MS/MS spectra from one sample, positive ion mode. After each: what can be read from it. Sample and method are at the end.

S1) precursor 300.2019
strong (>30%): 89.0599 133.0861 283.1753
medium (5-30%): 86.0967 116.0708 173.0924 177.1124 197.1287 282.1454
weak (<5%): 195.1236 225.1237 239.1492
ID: Hexaethylene glycol, OCCOCCOCCOCCOCCOCCO; C12H26O7, [M+NH4]+. No standard was run. Likely class: Organooxygen compounds. (p = 0.93). Retention 85 s.
Structure candidates for C12H26O7 [M+NH4]+, most likely first: Hexaethylene glycol, OCCOCCOCCOCCOCCOCCO: 0.93; not listed: 0.07
Peak assignments: 283.1753 C12H27O7+ loss of NH3; 195.1236 C8H19O5+ (*OCCOCCOCCOCCO); 133.0861 C6H13O3+ (*CCOCCOCCO); 89.0599 C4H9O2+ (*CCOCCO)

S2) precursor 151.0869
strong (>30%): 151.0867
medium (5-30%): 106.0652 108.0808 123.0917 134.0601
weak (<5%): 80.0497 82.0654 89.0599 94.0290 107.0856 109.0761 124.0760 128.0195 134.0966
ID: Ion formula C8H11N2O+; adduct and structure open. (p = 0.99). Retention 86 s.
Peak assignments: 151.0867 precursor; 134.0601 C8H8NO+ loss of NH3; 124.0760 C7H10NO+ loss of HCN; 123.0917 C7H11N2+ loss of CO; 109.0761 C6H9N2+ loss of C2H2O; 108.0808 C7H10N+ loss of HNCO; 106.0652 C7H8N+ loss of CH3NO; 94.0290 C5H4NO+ loss of C3H7N; 82.0654 C5H8N+ loss of C3H3NO; 80.0497 C5H6N+ loss of C3H5NO

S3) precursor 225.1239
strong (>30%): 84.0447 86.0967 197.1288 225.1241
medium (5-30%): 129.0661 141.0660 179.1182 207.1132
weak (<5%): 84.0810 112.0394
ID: Ion formula C11H17N2O3+; adduct and structure open. Likely class: Carboxylic acids and derivatives. (p = 1.00). Retention 91 s.
Peak assignments: 225.1241 precursor; 207.1132 C11H15N2O2+ loss of H2O; 197.1288 C10H17N2O2+ loss of CO; 179.1182 C10H15N2O+ loss of CH2O2; 141.0660 C6H9N2O2+ loss of C5H8O; 129.0661 C5H9N2O2+ loss of C6H8O; 112.0394 C5H6NO2+ loss of C6H11NO; 86.0967 C5H12N+ loss of C6H5NO3; 84.0810 C5H10N+ loss of C6H7NO3; 84.0447 C4H6NO+ loss of C7H11NO2

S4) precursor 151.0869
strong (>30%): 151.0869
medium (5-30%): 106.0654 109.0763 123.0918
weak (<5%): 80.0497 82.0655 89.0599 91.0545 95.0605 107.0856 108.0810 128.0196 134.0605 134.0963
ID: Ion formula C8H11N2O+; adduct and structure open. (p = 0.99). Retention 92 s.
Peak assignments: 151.0869 precursor; 134.0605 C8H8NO+ loss of NH3; 123.0918 C7H11N2+ loss of CO; 109.0763 C6H9N2+ loss of C2H2O; 108.0810 C7H10N+ loss of HNCO; 106.0654 C7H8N+ loss of CH3NO; 95.0605 C5H7N2+ loss of C3H4O; 91.0545 C7H7+ loss of CH4N2O; 82.0655 C5H8N+ loss of C3H3NO; 80.0497 C5H6N+ loss of C3H5NO

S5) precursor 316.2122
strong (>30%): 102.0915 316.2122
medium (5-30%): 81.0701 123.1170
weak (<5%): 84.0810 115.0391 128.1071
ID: C16H30NO5+; most likely C16H29NO5 as [M+H]+. No structure assigned. Likely class: Fatty Acyls. (p = 0.91). Retention 93 s.
Structure candidates for C16H29NO5 [M+H]+, most likely first: COC(=O)CCC(=O)OCCN1C(C)(C)CC(O)CC1(C)C: 0.11; CC1(C)CC(OC(=O)CCCC(=O)O)CC(C)(C)N1CCO (in silico): 0.03; COC(=O)CCC(=O)OC1CC(C)(C)N(CCO)C(C)(C)C1 (in silico): 0.03; not listed: 0.83
Peak assignments: 316.2122 precursor; 128.1071 C7H14NO+ loss of C9H16O4; 123.1170 C9H15+ loss of C7H15NO5; 115.0391 C5H7O3+; 102.0915 C5H12NO+; 84.0810 C5H10N+; 81.0701 C6H9+

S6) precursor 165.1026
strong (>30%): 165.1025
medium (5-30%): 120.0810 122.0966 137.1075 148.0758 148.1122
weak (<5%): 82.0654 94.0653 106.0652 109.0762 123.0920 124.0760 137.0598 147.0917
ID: Ion formula C9H13N2O+; adduct and structure open. (p = 0.93). Retention 93 s.
Peak assignments: 165.1025 precursor; 148.0758 C9H10NO+ loss of NH3; 147.0917 C9H11N2+ loss of H2O; 137.1075 C8H13N2+ loss of CO; 124.0760 C7H10NO+ loss of C2H3N; 123.0920 C7H11N2+ loss of C2H2O; 122.0966 C8H12N+ loss of HNCO; 120.0810 C8H10N+ loss of CH3NO; 109.0762 C6H9N2+ loss of C3H4O; 106.0652 C7H8N+ loss of C2H5NO; 94.0653 C6H8N+ loss of C3H5NO; 82.0654 C5H8N+ loss of C4H5NO

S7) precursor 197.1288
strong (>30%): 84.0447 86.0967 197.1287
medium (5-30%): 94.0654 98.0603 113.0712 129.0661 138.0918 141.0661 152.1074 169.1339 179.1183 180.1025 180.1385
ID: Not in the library, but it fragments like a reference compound (C=CC=CC(=O)NCCCCCN) offset by +13.9793 = +O -H2. 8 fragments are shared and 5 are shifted. So [M+H]+ of C10H16N2O2. The formula is firmer than the structure. Retention 95 s.
Peak assignments: 197.1287 precursor; 180.1025 C10H14NO2+ loss of NH3; 179.1183 C10H15N2O+ loss of H2O; 169.1339 C9H17N2O+ loss of CO; 152.1074 C9H14NO+ loss of CH3NO; 141.0661 C6H9N2O2+ loss of C4H8; 138.0918 C8H12NO+ loss of C2H5NO; 113.0712 C5H9N2O+ loss of C5H8O; 98.0603 C5H8NO+ loss of C5H9NO; 86.0967 C5H12N+ loss of C5H5NO2; 84.0447 C4H6NO+ loss of C6H11NO

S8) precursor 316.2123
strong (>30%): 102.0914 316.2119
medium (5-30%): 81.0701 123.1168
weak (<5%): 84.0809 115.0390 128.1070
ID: C16H30NO5+; most likely C16H29NO5 as [M+H]+. No structure assigned. Likely class: Fatty Acyls. (p = 0.91). Retention 98 s.
Structure candidates for C16H29NO5 [M+H]+, most likely first: COC(=O)CCC(=O)OCCN1C(C)(C)CC(O)CC1(C)C: 0.11; CC1(C)CC(OC(=O)CCCC(=O)O)CC(C)(C)N1CCO (in silico): 0.03; COC(=O)CCC(=O)OC1CC(C)(C)N(CCO)C(C)(C)C1 (in silico): 0.03; not listed: 0.83
Peak assignments: 316.2119 precursor; 123.1168 C9H15+ loss of C7H15NO5; 115.0390 C5H7O3+; 102.0914 C5H12NO+; 84.0809 C5H10N+; 81.0701 C6H9+

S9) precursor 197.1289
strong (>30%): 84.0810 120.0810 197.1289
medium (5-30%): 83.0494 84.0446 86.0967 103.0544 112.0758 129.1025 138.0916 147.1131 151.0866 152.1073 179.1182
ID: Ion formula C10H17N2O2+; adduct and structure open. (p = 0.98). Retention 101 s.
Peak assignments: 197.1289 precursor; 179.1182 C10H15N2O+ loss of H2O; 152.1073 C9H14NO+ loss of CH3NO; 151.0866 C8H11N2O+ loss of C2H6O; 147.1131 C6H15N2O2+ loss of C4H2; 138.0916 C8H12NO+ loss of C2H5NO; 129.1025 C6H13N2O+ loss of C4H4O; 120.0810 C8H10N+ loss of C2H7NO2; 112.0758 C6H10NO+ loss of C4H7NO; 103.0544 C8H7+ loss of C2H10N2O2; 86.0967 C5H12N+ loss of C5H5NO2; 84.0810 C5H10N+ loss of C5H7NO2; 84.0446 C4H6NO+ loss of C6H11NO; 83.0494 C5H7O+ loss of C5H10N2O

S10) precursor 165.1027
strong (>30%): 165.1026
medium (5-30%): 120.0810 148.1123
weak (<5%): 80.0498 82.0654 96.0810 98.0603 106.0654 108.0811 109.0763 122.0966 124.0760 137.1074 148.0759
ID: Ion formula C9H13N2O+; adduct and structure open. (p = 0.93). Retention 101 s.
Peak assignments: 165.1026 precursor; 148.0759 C9H10NO+ loss of NH3; 137.1074 C8H13N2+ loss of CO; 124.0760 C7H10NO+ loss of C2H3N; 122.0966 C8H12N+ loss of HNCO; 120.0810 C8H10N+ loss of CH3NO; 109.0763 C6H9N2+ loss of C3H4O; 108.0811 C7H10N+ loss of C2H3NO; 106.0654 C7H8N+ loss of C2H5NO; 98.0603 C5H8NO+ loss of C4H5N; 96.0810 C6H10N+ loss of C3H3NO; 82.0654 C5H8N+ loss of C4H5NO; 80.0498 C5H6N+ loss of C4H7NO

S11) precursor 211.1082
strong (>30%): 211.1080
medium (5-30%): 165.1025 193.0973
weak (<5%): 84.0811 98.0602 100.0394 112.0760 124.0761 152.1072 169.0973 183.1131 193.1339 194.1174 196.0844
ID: Ion formula C10H15N2O3+; adduct and structure open. (p = 0.94). Retention 106 s.
Peak assignments: 211.1080 precursor; 196.0844 C9H12N2O3+•; 193.0973 C10H13N2O2+ loss of H2O; 183.1131 C9H15N2O2+ loss of CO; 169.0973 C8H13N2O2+ loss of C2H2O; 165.1025 C9H13N2O+ loss of CH2O2; 152.1072 C9H14NO+ loss of CHNO2; 124.0761 C7H10NO+ loss of C3H5NO2; 112.0760 C6H10NO+ loss of C4H5NO2; 100.0394 C4H6NO2+ loss of C6H9NO; 98.0602 C5H8NO+ loss of C5H7NO2; 84.0811 C5H10N+ loss of C5H5NO3

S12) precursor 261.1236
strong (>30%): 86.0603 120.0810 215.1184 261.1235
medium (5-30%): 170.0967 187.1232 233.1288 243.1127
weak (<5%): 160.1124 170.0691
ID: Tentative: cyclo(-L-Phe-D-6-Hyp) (C14H16N2O3, [M+H]+), O=C1C(Cc2ccccc2)NC(=O)C2(O)CCCN12, or a close isomer. (Organic acids and derivatives > Carboxylic acids and derivatives). Retention 106 s.
Peak assignments: 261.1235 precursor; 215.1184 C13H15N2O+ loss of CH2O2; 187.1232 C12H15N2+ loss of C2H2O3; 170.0967 C12H12N+ loss of C2H5NO3; 160.1124 C11H14N+ loss of C3H3NO3; 120.0810 C8H10N+ loss of C6H7NO3; 86.0603 C4H8NO+ loss of C10H9NO2

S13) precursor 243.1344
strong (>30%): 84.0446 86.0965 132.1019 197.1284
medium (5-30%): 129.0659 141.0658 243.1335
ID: Ion formula C11H19N2O4+; adduct and structure open. Likely class: Carboxylic acids and derivatives. (p = 1.00). Retention 108 s.
Peak assignments: 243.1335 precursor; 197.1284 C10H17N2O2+ loss of CH2O2; 141.0658 C6H9N2O2+ loss of C5H10O2; 132.1019 C6H14NO2+ loss of C5H5NO2; 129.0659 C5H9N2O2+ loss of C6H10O2; 86.0965 C5H12N+ loss of C6H7NO4; 84.0446 C4H6NO+ loss of C7H13NO3

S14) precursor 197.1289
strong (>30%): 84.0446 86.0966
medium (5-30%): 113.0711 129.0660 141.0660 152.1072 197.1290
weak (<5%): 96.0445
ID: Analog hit: a known compound | C=CC=CC(=O)NCCCCCN | [M+H]+ | delta +13.9793 | +O -H2. 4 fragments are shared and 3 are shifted. Formula C10H16N2O2, [M+H]+. Likely change: CH2 oxidized to a carbonyl. The formula is firmer than the structure. Co-elutes with S13, which gives this ion as a fragment: possibly formed in the source. Retention 110 s.
Peak assignments: 197.1290 precursor; 152.1072 C9H14NO+ loss of CH3NO; 141.0660 C6H9N2O2+ loss of C4H8; 113.0711 C5H9N2O+ loss of C5H8O; 96.0445 C5H6NO+ loss of C5H11NO; 86.0966 C5H12N+ loss of C5H5NO2; 84.0446 C4H6NO+ loss of C6H11NO

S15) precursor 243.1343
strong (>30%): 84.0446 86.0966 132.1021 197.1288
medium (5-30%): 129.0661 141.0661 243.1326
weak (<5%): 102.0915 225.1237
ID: Ion formula C11H19N2O4+; adduct and structure open. Likely class: Carboxylic acids and derivatives. (p = 1.00). Retention 113 s.
Peak assignments: 243.1326 precursor; 197.1288 C10H17N2O2+ loss of CH2O2; 141.0661 C6H9N2O2+ loss of C5H10O2; 132.1021 C6H14NO2+ loss of C5H5NO2; 129.0661 C5H9N2O2+ loss of C6H10O2; 86.0966 C5H12N+ loss of C6H7NO4; 84.0446 C4H6NO+ loss of C7H13NO3

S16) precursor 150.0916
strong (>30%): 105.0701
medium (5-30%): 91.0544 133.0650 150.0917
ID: Ion formula C9H12NO+; adduct and structure open. Likely class: Benzene and substituted derivatives. (p = 1.00). Retention 128 s.
Peak assignments: 150.0917 precursor; 133.0650 C9H9O+ loss of NH3; 105.0701 C8H9+ loss of CH3NO; 91.0544 C7H7+ loss of C2H5NO

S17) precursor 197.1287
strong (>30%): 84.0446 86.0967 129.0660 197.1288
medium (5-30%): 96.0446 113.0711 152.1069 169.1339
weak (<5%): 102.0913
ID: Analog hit: a known compound | C=CC=CC(=O)NCCCCCN | [M+H]+ | delta +13.9793 | +O -H2. (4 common, 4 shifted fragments) So [M+H]+ of C10H16N2O2. The scaffold is a hypothesis. Retention 133 s.
Peak assignments: 197.1288 precursor; 169.1339 C9H17N2O+ loss of CO; 152.1069 C9H14NO+ loss of CH3NO; 113.0711 C5H9N2O+ loss of C5H8O; 102.0913 C5H12NO+ loss of C5H5NO; 96.0446 C5H6NO+ loss of C5H11NO; 86.0967 C5H12N+ loss of C5H5NO2; 84.0446 C4H6NO+ loss of C6H11NO

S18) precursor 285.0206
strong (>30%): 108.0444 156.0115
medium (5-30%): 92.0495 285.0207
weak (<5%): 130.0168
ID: [M+H]+, C10H9ClN4O2S, Nc1ccc(S(=O)(=O)Nc2ccc(Cl)nn2)cc1, Sulfachloropyridazine [level 2] No standard was run, so an isomer is possible. Class: Benzene and substituted derivatives. Retention 135 s.
Peak assignments: 285.0207 precursor; 156.0115 C6H6NO2S+ (*S(=O)(=O)c1ccc(N)cc1); 130.0168 C4H5ClN3+ (*Nc1ccc(Cl)nn1); 108.0444 C6H6NO+ loss of C4H4ClN3OS; 92.0495 C6H6N+ (*c1ccc(N)cc1)

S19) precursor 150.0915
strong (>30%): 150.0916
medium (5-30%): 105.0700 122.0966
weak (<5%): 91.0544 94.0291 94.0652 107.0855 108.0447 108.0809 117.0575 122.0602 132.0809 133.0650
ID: Ion formula C9H12NO+; adduct and structure open. (p = 1.00). Retention 146 s.
Peak assignments: 150.0916 precursor; 133.0650 C9H9O+ loss of NH3; 132.0809 C9H10N+ loss of H2O; 122.0966 C8H12N+ loss of CO; 122.0602 C7H8NO+ loss of C2H4; 117.0575 C8H7N+•; 108.0809 C7H10N+ loss of C2H2O; 108.0447 C6H6NO+ loss of C3H6; 107.0855 C8H11+ loss of HNCO; 105.0700 C8H9+ loss of CH3NO; 94.0652 C6H8N+ loss of C3H4O; 94.0291 C5H4NO+ loss of C4H8; 91.0544 C7H7+ loss of C2H5NO

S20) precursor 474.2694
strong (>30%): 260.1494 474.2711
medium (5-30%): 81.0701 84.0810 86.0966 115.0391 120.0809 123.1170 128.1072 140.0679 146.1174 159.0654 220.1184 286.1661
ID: C23H40NO9+; most likely C23H39NO9 as [M+H]+. No structure assigned. Likely class: Carboxylic acids and derivatives. (p = 0.92). Retention 160 s.
Structure candidates for C23H39NO9 [M+H]+, most likely first: COC(=O)CCC(=O)OCCOCCN1C(C)(C)CC(OC(=O)CCC(=O)OC)CC1(C)C (in silico): 0.22; not listed: 0.78
Peak assignments: 474.2711 precursor; 286.1661 C14H24NO5+ loss of C9H16O4; 260.1494 C12H22NO5+; 220.1184 C9H18NO5+; 159.0654 C7H11O4+; 146.1174 C7H16NO2+; 128.1072 C7H14NO+; 123.1170 C9H15+; 120.0809 C8H10N+; 115.0391 C5H7O3+; 86.0966 C5H12N+; 84.0810 C5H10N+; 81.0701 C6H9+

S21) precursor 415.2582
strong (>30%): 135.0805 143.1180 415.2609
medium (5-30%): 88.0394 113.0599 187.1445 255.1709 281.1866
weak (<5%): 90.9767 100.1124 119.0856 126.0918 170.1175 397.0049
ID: C24H35N2O4+; most likely C24H34N2O4 as [M+H]+. No structure assigned. Likely class: Benzene and substituted derivatives. (p = 0.97). Retention 207 s.
Structure candidates for C24H34N2O4 [M+H]+, most likely first: CC(C)(c1ccc(O)cc1)c1ccc(OCCOC(=O)NCCCCCCN)cc1 (in silico): 0.18; not listed: 0.82
Peak assignments: 415.2609 precursor; 281.1866 C15H25N2O3+ loss of C9H10O; 255.1709 C13H23N2O3+ loss of C11H12O; 187.1445 C9H19N2O2+; 170.1175 C9H16NO2+; 143.1180 C7H15N2O+; 135.0805 C9H11O+; 126.0918 C7H12NO+; 119.0856 C9H11+; 113.0599 C6H9O2+; 100.1124 C6H14N+; 88.0394 C3H6NO2+

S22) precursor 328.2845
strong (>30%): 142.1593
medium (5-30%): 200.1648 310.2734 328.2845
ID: Ion formula C19H38NO3+; adduct and structure open. (p = 0.98). Retention 219 s.
Peak assignments: 328.2845 precursor; 310.2734 C19H36NO2+ loss of H2O; 200.1648 C11H22NO2+ loss of C8H16O; 142.1593 C9H20N+ loss of C10H18O3

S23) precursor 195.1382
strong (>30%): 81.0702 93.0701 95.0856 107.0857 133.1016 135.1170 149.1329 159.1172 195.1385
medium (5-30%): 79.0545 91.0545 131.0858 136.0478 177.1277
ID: Ion formula C12H19O2+; adduct and structure open. (p = 1.00). Retention 229 s.
Peak assignments: 195.1385 precursor; 177.1277 C12H17O+ loss of H2O; 159.1172 C12H15+ loss of 2 H2O; 149.1329 C11H17+ loss of CH2O2; 135.1170 C10H15+ loss of C2H4O2; 133.1016 C10H13+ loss of C2H6O2; 131.0858 C10H11+ loss of C2H8O2; 107.0857 C8H11+ loss of C4H8O2; 95.0856 C7H11+ loss of C5H8O2; 93.0701 C7H9+ loss of C5H10O2; 91.0545 C7H7+ loss of C5H12O2; 81.0702 C6H9+ loss of C6H10O2; 79.0545 C6H7+ loss of C6H12O2

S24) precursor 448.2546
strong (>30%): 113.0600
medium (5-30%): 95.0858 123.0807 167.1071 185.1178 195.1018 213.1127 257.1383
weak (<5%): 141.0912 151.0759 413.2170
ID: C21H38NO9+; most likely C21H34O9 as [M+NH4]+. No structure assigned. Likely class: Carboxylic acids and derivatives. (p = 0.98). Retention 241 s.
Peak assignments: 257.1383 C13H21O5+ loss of C8H17NO4; 213.1127 C11H17O4+; 195.1018 C11H15O3+; 185.1178 C10H17O3+; 167.1071 C10H15O2+; 141.0912 C8H13O2+; 123.0807 C8H11O+; 113.0600 C6H9O2+; 95.0858 C7H11+

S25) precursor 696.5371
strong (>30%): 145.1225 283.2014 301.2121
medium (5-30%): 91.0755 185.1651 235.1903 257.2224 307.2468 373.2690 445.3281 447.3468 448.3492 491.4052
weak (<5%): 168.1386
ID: No annotation. Retention 270 s.

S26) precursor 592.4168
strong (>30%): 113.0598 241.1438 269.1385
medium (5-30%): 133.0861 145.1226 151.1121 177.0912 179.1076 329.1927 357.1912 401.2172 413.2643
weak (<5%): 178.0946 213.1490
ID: Not annotated. Retention 279 s.

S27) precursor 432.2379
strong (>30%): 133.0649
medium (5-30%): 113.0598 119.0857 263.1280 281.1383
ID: C24H34NO6+; most likely C24H30O6 as [M+NH4]+. No structure assigned. Likely class: Benzene and substituted derivatives. (p = 0.98). Retention 285 s.
Structure candidates for C24H30O6 [M+NH4]+, most likely first: Dimethyldibenzylidene sorbitol, Cc1ccc(C2OC3COC(c4ccc(C)c(C)c4)OC3C(C(O)CO)O2)cc1C: 0.22; Cc1ccc(C2OCC(C(O)C(O)C3COC(c4ccc(C)c(C)c4)O3)O2)cc1C: 0.07; CCc1ccc(C2OC3COC(c4ccc(CC)cc4)OC3C(C(O)CO)O2)cc1: 0.06; Cc1cc(C)cc(C2OC3COC(c4cc(C)cc(C)c4)OC3C(C(O)CO)O2)c1: 0.05; not listed: 0.60
Peak assignments: 281.1383 C15H21O5+ loss of C9H13NO; 263.1280 C15H19O4+ loss of C9H15NO2; 133.0649 C9H9O+; 119.0857 C9H11+; 113.0598 C6H9O2+

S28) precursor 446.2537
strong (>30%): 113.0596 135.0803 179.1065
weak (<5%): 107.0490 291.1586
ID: C25H36NO6+; most likely C25H32O6 as [M+NH4]+. No structure assigned. Likely class: Benzene and substituted derivatives. (p = 0.98). Retention 294 s.
Structure candidates for C25H32O6 [M+NH4]+, most likely first: C=C(C)C(=O)OCCOCCOc1ccc(C(C)(C)c2ccc(OCCO)cc2)cc1: 0.46; not listed: 0.54
Peak assignments: 291.1586 C17H23O4+ loss of C8H13NO2; 179.1065 C11H15O2+; 135.0803 C9H11O+; 113.0596 C6H9O2+

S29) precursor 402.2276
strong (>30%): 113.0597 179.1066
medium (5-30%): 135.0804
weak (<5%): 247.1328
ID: C23H32NO5+; most likely C23H28O5 as [M+NH4]+. No structure assigned. Likely class: Benzene and substituted derivatives. (p = 0.99). Retention 298 s.
Structure candidates for C23H28O5 [M+NH4]+, most likely first: C=C(C)C(=O)OCCOc1ccc(C(C)(C)c2ccc(OCCO)cc2)cc1 (in silico): 0.20; not listed: 0.80
Peak assignments: 179.1066 C11H15O2+; 135.0804 C9H11O+; 113.0597 C6H9O2+

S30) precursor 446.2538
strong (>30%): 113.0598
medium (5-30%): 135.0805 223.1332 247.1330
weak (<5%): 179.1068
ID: C25H36NO6+; most likely C25H32O6 as [M+NH4]+. No structure assigned. Likely class: Benzene and substituted derivatives. (p = 0.97). Retention 300 s.
Structure candidates for C25H32O6 [M+NH4]+, most likely first: C=C(C)C(=O)OCCOCCOc1ccc(C(C)(C)c2ccc(OCCO)cc2)cc1: 0.46; not listed: 0.54
Peak assignments: 247.1330 C15H19O3+ loss of C10H17NO3; 223.1332 C13H19O3+; 135.0805 C9H11O+; 113.0598 C6H9O2+

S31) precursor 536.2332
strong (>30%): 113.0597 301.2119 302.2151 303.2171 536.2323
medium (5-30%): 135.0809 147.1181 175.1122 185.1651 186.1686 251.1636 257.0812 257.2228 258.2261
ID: Unknown. Retention 306 s.

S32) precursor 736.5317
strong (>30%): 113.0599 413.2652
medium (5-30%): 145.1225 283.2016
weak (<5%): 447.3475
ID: Not annotated. Retention 315 s.

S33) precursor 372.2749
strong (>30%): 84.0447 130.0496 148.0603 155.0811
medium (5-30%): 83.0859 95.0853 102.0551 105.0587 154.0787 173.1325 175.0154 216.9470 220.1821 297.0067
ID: C20H38NO5+; most likely C20H37NO5 as [M+H]+. No structure assigned. Likely class: Carboxylic acids and derivatives. (p = 0.98). Retention 322 s.
Peak assignments: 173.1325 C13H17+ loss of C7H21NO5; 154.0787 C12H10+•; 148.0603 C5H10NO4+; 130.0496 C5H8NO3+; 102.0551 C4H8NO2+; 95.0853 C7H11+; 84.0447 C4H6NO+; 83.0859 C6H11+

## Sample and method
Organism: Homo sapiens
Mass spectrometer: Q Exactive
Study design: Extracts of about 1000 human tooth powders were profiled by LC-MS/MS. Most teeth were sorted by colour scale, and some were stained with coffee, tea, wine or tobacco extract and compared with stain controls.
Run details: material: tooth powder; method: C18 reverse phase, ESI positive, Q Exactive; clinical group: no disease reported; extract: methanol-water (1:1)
Project: phase2 1000 teeth
